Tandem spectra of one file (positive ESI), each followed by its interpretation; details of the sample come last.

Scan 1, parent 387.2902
370.2805 0.32
369.2788 1.00 = C25H37O2+ (loss of H2O)
337.2531 0.20 = C24H33O+ (loss of CH6O2)
319.2416 0.17
254.2041 0.24 = C19H26+•
239.1834 0.22
227.1780 0.17
227.1454 0.33 = C16H19O+
213.1649 0.39 = C16H21+
209.1322 0.28
199.1507 0.36
185.1327 0.22 = C14H17+
183.1182 0.16 = C14H15+
171.1173 0.15 = C13H15+
161.1352 0.20
159.1184 0.26 = C12H15+
157.1014 0.18 = C12H13+
147.1186 0.18
145.1024 0.24 = C11H13+
133.1024 0.20 = C10H13+
119.0864 0.16 = C9H11+
107.0869 0.14 = C8H11+
-> Best structure, with high confidence: Cholic Acid, Methyl Ester, COC(=O)CCC(C)C1CCC2C3C(O)CC4CC(O)CCC4(C)C3CC(O)C12C (C25H42O5, [M+H-2H2O]+). Observed at 6.0 min.
Ranked candidates for C25H42O5 [M+H-2H2O]+: Cholic Acid, Methyl Ester, COC(=O)CCC(C)C1CCC2C3C(O)CC4CC(O)CCC4(C)C3CC(O)C12C, p=0.91; not listed, p=0.09

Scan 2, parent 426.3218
411.2209 0.09
393.2107 0.05
373.2745 0.07 = C24H37O3+ (loss of 2 H2O + NH3)
356.2666 0.25
355.2638 1.00 = C24H35O2+ (loss of H9NO3)
337.2534 0.05 = C24H33O+ (loss of H11NO4)
245.1549 0.07
213.1642 0.07 = C16H21+
159.1178 0.04 = C12H15+
147.1178 0.04 = C11H15+
145.1019 0.04 = C11H13+
-> Formula C24H40O5, ion [M+NH4]+. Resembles cholic acid (CC(CCC(=O)O)C1CCC2C3C(O)CC4CC(O)CCC4(C)C3CC(O)C12C) but not peak for peak; possibly an isomer. Observed at 5.2 min.

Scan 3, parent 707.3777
707.3826 0.06 = C37H51N6O8+ (precursor)
508.2632 0.07
507.2600 0.20
445.2448 0.06
417.2478 0.07 = C17H33N6O6+
410.2054 0.05 = C18H28N5O6+
332.1617 0.06 = C17H22N3O4+
298.1747 0.05
280.1657 0.15
264.1428 0.16
263.1400 1.00 = C14H19N2O3+
245.1292 0.14 = C14H17N2O2+
218.1374 0.04
217.1343 0.18 = C13H17N2O+
185.0947 0.04
70.0663 0.07 = C4H8N+
-> Likely formula C37H50N6O8 ([M+H]+, ion C37H51N6O8+). Observed at 4.2 min.
Ranked candidates for C37H50N6O8 [M+H]+: CCC(C)C(N)C(=O)NC(CO)C(=O)N1CCCC1C(=O)NC(Cc1ccccc1)C(=O)N1CCCC1C(=O)NC(Cc1ccccc1)C(=O)O (in silico), p=0.17; CC(C)CC(N)C(=O)NC(CO)C(=O)N1CCCC1C(=O)NC(Cc1ccccc1)C(=O)N1CCCC1C(=O)NC(Cc1ccccc1)C(=O)O (in silico), p=0.05; not listed, p=0.78

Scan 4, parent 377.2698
205.1228 0.05 = C13H17O2+
191.1086 0.18 = C12H15O2+
152.0784 0.15
151.0759 1.00 = C9H11O2+
123.0809 0.05 = C8H11O+
-> Likely formula C23H36O4 ([M+H]+, ion C23H37O4+). Observed at 5.8 min.
Ranked candidates for C23H36O4 [M+H]+: 9'-Carboxy-gamma-chromanol, Cc1c(O)cc2c(c1C)OC(C)(CCCC(C)CCCC(C)C(=O)O)CC2, p=0.54; not listed, p=0.46

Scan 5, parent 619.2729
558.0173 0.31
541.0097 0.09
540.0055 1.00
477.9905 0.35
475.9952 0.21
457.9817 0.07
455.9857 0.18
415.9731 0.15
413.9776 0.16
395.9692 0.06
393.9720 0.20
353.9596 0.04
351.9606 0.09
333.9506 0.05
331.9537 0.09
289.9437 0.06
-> Not annotated. Observed at 5.3 min.

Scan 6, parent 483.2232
372.1939 0.04
289.1801 0.13 = C18H25O3+
271.1702 0.06 = C18H23O2+
247.0972 0.04 = C14H15O4+
217.0863 0.07 = C13H13O3+
191.1075 0.19 = C12H15O2+
175.0761 0.12 = C11H11O2+
152.0791 0.12
151.0760 1.00 = C9H11O2+
-> Likely formula C24H34O10 ([M+H]+, ion C24H35O10+). Observed at 4.6 min.

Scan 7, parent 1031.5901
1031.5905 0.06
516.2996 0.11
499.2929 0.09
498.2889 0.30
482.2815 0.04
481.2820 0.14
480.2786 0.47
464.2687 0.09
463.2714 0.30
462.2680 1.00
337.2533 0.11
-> Ion formula C52H91N2O14S2+; adduct and structure open. Likely class: Steroids and steroid derivatives. Observed at 4.4 min.

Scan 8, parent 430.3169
430.3156 1.00 = C23H44NO6+ (precursor)
371.2478 0.06
356.2659 0.04
353.2360 0.09
326.2388 0.06
325.2359 0.17
288.2195 0.06 = C15H30NO4+
287.2222 0.32 = C16H31O4+
269.2138 0.18 = C16H29O3+
269.1745 0.04
251.2021 0.09 = C16H27O2+
223.2048 0.12
205.1959 0.13 = C15H25+
149.1327 0.08 = C11H17+
149.0978 0.05 = C10H13O+
147.1204 0.05
144.1030 0.21 = C7H14NO2+
139.1127 0.04 = C9H15O+
135.1178 0.06 = C10H15+
121.1027 0.08 = C9H13+
109.1024 0.04 = C8H13+
85.0298 0.41 = C4H5O2+
-> Lipid: CAR 16:1;O2 (C23H43NO6, [M+H]+). Observed at 5.2 min.

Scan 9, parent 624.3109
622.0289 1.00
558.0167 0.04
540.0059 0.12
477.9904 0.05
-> No confident match or formula. Observed at 4.4 min.

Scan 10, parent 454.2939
314.2788 0.17
313.2746 1.00 = C19H37O3+
282.2802 0.15 = C18H36NO+
-> Lipid: LPE 16:0 (C21H44NO7P, [M+H]+). Observed at 6.5 min.

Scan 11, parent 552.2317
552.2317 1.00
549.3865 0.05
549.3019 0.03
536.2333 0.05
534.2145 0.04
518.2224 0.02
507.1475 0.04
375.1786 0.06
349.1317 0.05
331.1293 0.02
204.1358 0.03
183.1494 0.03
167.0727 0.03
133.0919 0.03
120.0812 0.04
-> Unassigned. Observed at 4.3 min.

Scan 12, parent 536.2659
536.2662 0.30 = C26H43NNaO7S+ (precursor)
534.2244 0.05
519.2543 0.06
518.2548 0.37 = C26H41NNaO6S+ (loss of H2O)
502.2449 0.05
501.2459 0.07
500.2420 0.23
480.2620 0.05
479.2626 0.06
462.2678 0.05 = C24H41NNaO4S+ (loss of C2H2O3)
461.2696 0.05 = C25H42NaO4S+ (loss of CHNO3)
412.2519 0.15
411.2507 0.49 = C24H36NaO4+
393.2414 0.16
353.2560 0.07 = C17H37O7+
336.2376 0.06 = C20H34NOS+
335.2378 0.06
293.2191 0.05
256.2154 0.05
255.2131 0.05 = C19H27+
149.0106 0.05
148.0050 1.00 = C2H7NNaO3S+
-> Ion formula C26H43NNaO7S+; adduct and structure open. Likely class: Steroids and steroid derivatives. Observed at 4.1 min.

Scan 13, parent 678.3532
480.2791 0.12
464.2688 0.08
463.2717 0.29
462.2678 1.00
338.2573 0.09
337.2538 0.34 = C24H33O+
319.2428 0.09 = C24H31+
227.1445 0.07 = C16H19O+
208.0656 0.05 = C7H14NO4S+
126.0230 0.05 = C2H8NO3S+
-> Likely formula C32H55NO12S ([M+H]+, ion C32H56NO12S+). Observed at 4.2 min.
Ranked candidates for C32H55NO12S [M+H]+: CC(CCC(=O)NCCS(=O)(=O)O)C1CCC2C3C(O)CC4CC(OC5OC(CO)C(O)C(O)C5O)CCC4(C)C3CC(O)C12C, p=0.43; not listed, p=0.57

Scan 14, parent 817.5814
392.2883 0.07
391.2848 0.26 = C24H39O4+
374.2779 0.24
373.2745 0.80 = C24H37O3+
356.2673 0.28
355.2637 1.00 = C24H35O2+
338.2564 0.04
337.2533 0.14 = C24H33O+
159.1174 0.05 = C12H15+
-> Ion formula probably C48H81O10+. Observed at 4.9 min.
Ranked candidates for C24H40O5 [2M+H]+: cholic acid, CC(CCC(=O)O)C1CCC2C3C(O)CC4CC(O)CCC4(C)C3CC(O)C12C, p=0.30; not listed, p=0.70

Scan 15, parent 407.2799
371.2597 0.17 = C24H35O3+ (loss of 2 H2O)
354.2511 0.25
353.2485 1.00 = C24H33O2+ (loss of 3 H2O)
335.2376 0.29 = C24H31O+ (loss of H8O4)
325.2516 0.11
308.2443 0.14
307.2421 0.58 = C23H31+
245.1557 0.14 = C16H21O2+
244.1409 0.11
243.1400 0.60
231.1754 0.13 = C16H23O+
213.1648 0.47 = C16H21+
199.1478 0.23
197.1332 0.26 = C15H17+
185.1333 0.11 = C14H17+
171.1163 0.13
161.1330 0.11 = C12H17+
159.1176 0.15 = C12H15+
157.1018 0.18 = C12H13+
147.1169 0.20 = C11H15+
145.1019 0.19 = C11H13+
143.0861 0.11 = C11H11+
-> [M+H]+, C24H38O5, CC(CCC(=O)O)C1CCC2C3C(O)CC4CC(O)CCC4(C)C3CC(=O)C12C, 3-alpha-7-beta-12-keto [level 2]. Observed at 4.9 min.

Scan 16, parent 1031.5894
498.2888 0.06
482.2802 0.09
481.2816 0.32
480.2782 1.00
463.2717 0.07
462.2674 0.25
355.2644 0.05 = C24H35O2+
337.2527 0.05
-> Ion formula C52H91N2O14S2+; adduct and structure open. Likely class: Steroids and steroid derivatives. Observed at 4.0 min.
Ranked candidates for C26H45NO7S [2M+H]+: taurohyocholic acid, CC(CCC(=O)NCCS(=O)(=O)O)C1CCC2C3C(O)C(O)C4CC(O)CCC4(C)C3CCC12C, p=0.30; not listed, p=0.70

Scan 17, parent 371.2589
371.2591 0.30 = C24H35O3+ (precursor)
354.2522 0.25
353.2481 1.00 = C24H33O2+ (loss of H2O)
335.2374 0.60 = C24H31O+ (loss of 2 H2O)
317.2258 0.21
311.2000 0.13
241.1590 0.17 = C17H21O+
227.1434 0.25 = C16H19O+
225.1651 0.14 = C17H21+
211.1487 0.21 = C16H19+
209.1335 0.13 = C16H17+
199.1497 0.15 = C15H19+
197.1339 0.28 = C15H17+
183.1184 0.19 = C14H15+
171.1183 0.15 = C13H15+
159.1170 0.22 = C12H15+
157.1019 0.23 = C12H13+
147.1181 0.13 = C11H15+
145.1028 0.19 = C11H13+
143.0860 0.15 = C11H11+
133.1020 0.16 = C10H13+
131.0851 0.12
-> Ion formula C24H35O3+; adduct and structure open. Possibly formed in the source. Observed at 4.9 min.

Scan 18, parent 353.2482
353.2484 0.59 = C24H33O2+ (precursor)
335.2377 0.48 = C24H31O+ (loss of H2O)
317.2272 0.49 = C24H29+ (loss of 2 H2O)
297.1860 0.76 = C20H25O2+ (loss of C4H8)
285.1849 0.33 = C19H25O2+ (loss of C5H8)
271.1698 0.60 = C18H23O2+ (loss of C6H10)
253.1592 0.57 = C18H21O+
245.1542 0.89 = C16H21O2+
235.1486 0.87 = C18H19+
227.1432 0.51 = C16H19O+
225.1637 0.67 = C17H21+
209.1325 0.63 = C16H17+
199.1486 0.37 = C15H19+
197.1323 0.31
196.1252 0.36 = C15H16+•
185.1328 0.63 = C14H17+
183.1176 0.69 = C14H15+
171.1167 0.34 = C13H15+
169.1016 0.46 = C13H13+
157.1021 0.66 = C12H13+
145.1014 0.85 = C11H13+
143.0863 1.00 = C11H11+
-> Ion formula C24H33O2+; adduct and structure open. Possibly formed in the source. Co-elutes with scan 15, which gives this ion as a fragment: possibly formed in the source. Observed at 4.9 min.

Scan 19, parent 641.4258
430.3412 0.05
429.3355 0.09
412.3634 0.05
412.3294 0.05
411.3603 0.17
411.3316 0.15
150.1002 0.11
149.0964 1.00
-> No annotation. Observed at 5.7 min.

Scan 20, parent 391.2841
356.2659 0.23
355.2637 1.00 = C24H35O2+ (loss of 2 H2O)
337.2532 0.27 = C24H33O+ (loss of 3 H2O)
319.2425 0.11 = C24H31+ (loss of H8O4)
213.1645 0.15 = C16H21+
199.1487 0.15 = C15H19+
195.1390 0.15 = C12H19O2+
185.1332 0.10 = C14H17+
177.1280 0.12 = C12H17O+
173.1336 0.19 = C13H17+
161.1335 0.28 = C12H17+
159.1169 0.49 = C12H15+
157.1017 0.10 = C12H13+
149.1333 0.16 = C11H17+
147.1176 0.25 = C11H15+
145.1013 0.12 = C11H13+
135.1169 0.19 = C10H15+
133.1012 0.16 = C10H13+
121.1027 0.11 = C9H13+
119.0868 0.11 = C9H11+
109.1019 0.12 = C8H13+
107.0859 0.10 = C8H11+
-> Likely formula C24H38O4 ([M+H]+, ion C24H39O4+). Observed at 4.8 min.
Ranked candidates: CC(CCC(=O)O)C1CCC2C3CC(=O)C4CC(O)CCC4(C)C3CCC12C as [M+H]+, p=0.16; 3beta,7beta-Dihydroxychol-5-en-24-oic Acid, CC(CCC(=O)O)C1CCC2C3C(O)C=C4CC(O)CCC4(C)C3CCC12C as [M+H]+, p=0.06; Muricholic acid, CC(CCC(=O)O)C1CCC2C3C(O)C(O)C4CC(O)CCC4(C)C3CCC12C as [M+H-H2O]+, p=0.04; 12alpha-hydroxy-3-oxo-5beta-cholan-24-oate, CC(CCC(=O)O)C1CCC2C3CCC4CC(=O)CCC4(C)C3CC(O)C12C as [M+H]+, p=0.04; not listed, p=0.70

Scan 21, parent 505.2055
505.2051 0.58 = C24H34NaO10+ (precursor)
363.1495 0.10
345.1404 0.04
330.1760 0.19
329.1728 1.00 = C18H26NaO4+
199.0212 0.04 = C6H8NaO6+
151.0762 0.18 = C9H11O2+
-> Likely formula C24H34O10 ([M+Na]+, ion C24H34NaO10+). Observed at 4.5 min.

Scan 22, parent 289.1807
271.1707 0.07 = C18H23O2+ (loss of H2O)
256.1484 0.07
215.1079 0.17 = C14H15O2+ (loss of C4H10O)
205.1219 0.14
203.1073 0.24 = C13H15O2+ (loss of C5H10O)
192.1105 0.15
191.1072 1.00 = C12H15O2+ (loss of C6H10O)
190.0988 0.12 = C12H14O2+•
189.0919 0.16 = C12H13O2+
188.0834 0.09
187.1136 0.09 = C13H15O+
177.0924 0.42 = C11H13O2+
176.0846 0.22 = C11H12O2+•
175.0758 0.12 = C11H11O2+
173.0967 0.16 = C12H13O+
163.1124 0.10 = C11H15O+
163.0770 0.08 = C10H11O2+
151.0762 0.95 = C9H11O2+
149.0970 0.07 = C10H13O+
145.1023 0.09 = C11H13+
135.0819 0.13 = C9H11O+
123.0818 0.08 = C8H11O+
-> Ion formula C18H25O3+; adduct and structure open. Observed at 4.6 min.

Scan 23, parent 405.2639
387.2519 0.12
370.2469 0.14
369.2420 0.50
352.2368 0.28
351.2323 1.00 = C24H31O2+ (loss of 3 H2O)
333.2218 0.24 = C24H29O+ (loss of H8O4)
324.2401 0.16
323.2370 0.38 = C23H31O+ (loss of CH6O4)
309.1867 0.10 = C21H25O2+ (loss of C3H12O3)
305.2273 0.52 = C23H29+
243.1376 0.19
229.1583 0.14
211.1496 0.17 = C16H19+
209.1327 0.13 = C16H17+
199.1489 0.12 = C15H19+
197.1325 0.14 = C15H17+
195.1176 0.19 = C15H15+
185.1319 0.10
183.1182 0.10 = C14H15+
159.1174 0.17 = C12H15+
147.1171 0.15 = C11H15+
145.1015 0.13 = C11H13+
-> Neutral formula C24H36O5 ([M+H]+); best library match 3a-7,12-diketo-cholanic-acid, SMILES C1CC2(C)C(CC(=O)C3C2CC(=O)C2(C)C(C(C)CCC(=O)O)CCC32)CC1O. Observed at 4.6 min.

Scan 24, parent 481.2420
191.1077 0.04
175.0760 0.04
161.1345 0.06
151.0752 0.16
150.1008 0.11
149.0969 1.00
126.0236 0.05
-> Unassigned. Observed at 4.5 min.

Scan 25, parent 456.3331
456.3342 1.00 = C25H46NO6+ (precursor)
380.2545 0.03
379.2496 0.09 = C22H35O5+ (loss of C3H11NO)
361.2387 0.08 = C22H33O4+ (loss of C3H13NO2)
278.2208 0.03
277.2167 0.21 = C18H29O2+
259.2061 0.05
241.2007 0.03
231.2124 0.03 = C17H27+
175.1493 0.03 = C13H19+
165.1288 0.03 = C11H17O+
149.1337 0.05 = C11H17+
147.1190 0.03
144.1027 0.10 = C7H14NO2+
135.1187 0.07
133.1009 0.04 = C10H13+
121.1016 0.06 = C9H13+
111.0814 0.04 = C7H11O+
109.1038 0.04
107.0850 0.06
95.0847 0.03
85.0301 0.22
-> [M+H]+ of CAR 18:2;O2, C25H45NO6 (rule-based lipid annotation). Observed at 5.4 min.

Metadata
Sample origin: Mus musculus
MS platform: impact
Sample: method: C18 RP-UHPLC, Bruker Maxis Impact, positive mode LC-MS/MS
